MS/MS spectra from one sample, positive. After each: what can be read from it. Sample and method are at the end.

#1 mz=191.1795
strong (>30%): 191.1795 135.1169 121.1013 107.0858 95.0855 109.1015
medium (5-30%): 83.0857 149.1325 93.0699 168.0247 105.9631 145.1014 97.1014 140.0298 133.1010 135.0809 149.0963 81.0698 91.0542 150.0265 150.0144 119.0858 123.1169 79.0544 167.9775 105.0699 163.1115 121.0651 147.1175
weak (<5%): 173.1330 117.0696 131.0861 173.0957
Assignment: Composition C14H23+; not identified further. RT 585 s.
Assigned peaks: 79.0544 C6H7+; 81.0698 C6H9+; 83.0857 C6H11+; 91.0542 C7H7+; 93.0699 C7H9+; 95.0855 C7H11+; 97.1014 C7H13+; 105.0699 C8H9+; 107.0858 C8H11+; 109.1015 C8H13+; 119.0858 C9H11+; 121.1013 C9H13+; 123.1169 C9H15+; 133.1010 C10H13+; 135.1169 C10H15+; 147.1175 C11H15+; 149.1325 C11H17+; 191.1795 C14H23+ precursor

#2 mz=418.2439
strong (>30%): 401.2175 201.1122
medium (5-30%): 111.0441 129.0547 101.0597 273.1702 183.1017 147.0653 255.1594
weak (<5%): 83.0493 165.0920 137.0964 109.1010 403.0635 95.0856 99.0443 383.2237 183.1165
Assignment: Composition C20H36NO8+; not identified further. Likely class: Carboxylic acids and derivatives. RT 586 s.
Assigned peaks: 83.0493 C5H7O+; 101.0597 C5H9O2+; 111.0441 C6H7O2+; 129.0547 C6H9O3+; 147.0653 C6H11O4+; 183.1017 C10H15O3+; 201.1122 C10H17O4+; 255.1594 C14H23O4+; 273.1702 C14H25O5+; 401.2175 C20H33O8+

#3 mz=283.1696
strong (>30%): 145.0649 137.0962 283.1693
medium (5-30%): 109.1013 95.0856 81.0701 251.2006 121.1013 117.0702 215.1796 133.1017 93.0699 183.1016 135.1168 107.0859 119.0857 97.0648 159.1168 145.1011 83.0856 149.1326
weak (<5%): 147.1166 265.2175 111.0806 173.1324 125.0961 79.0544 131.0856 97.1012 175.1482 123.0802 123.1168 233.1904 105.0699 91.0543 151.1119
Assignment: Composition C19H23O2+; not identified further. RT 582 s.
Assigned peaks: 81.0701 C6H9+; 83.0856 C6H11+; 93.0699 C7H9+; 95.0856 C7H11+; 97.0648 C6H9O+; 107.0859 C8H11+; 109.1013 C8H13+; 111.0806 C7H11O+; 117.0702 C9H9+; 119.0857 C9H11+; 121.1013 C9H13+; 125.0961 C8H13O+; 133.1017 C10H13+; 135.1168 C10H15+; 137.0962 C9H13O+; 145.0649 C10H9O+; 145.1011 C11H13+; 147.1166 C11H15+; 149.1326 C11H17+; 159.1168 C12H15+; 173.1324 C13H17+; 283.1693 C19H23O2+ precursor

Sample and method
Source given for the study: environmental samples
Mass spectrometer: Q Exactive
Study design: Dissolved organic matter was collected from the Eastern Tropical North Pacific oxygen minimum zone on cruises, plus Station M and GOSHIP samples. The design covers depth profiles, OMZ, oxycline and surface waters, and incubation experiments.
Extract: solid phase extraction (PPL), methanol
Method: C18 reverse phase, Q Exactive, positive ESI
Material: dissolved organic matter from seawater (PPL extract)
Study: Lab ETNP 2017 and 2018
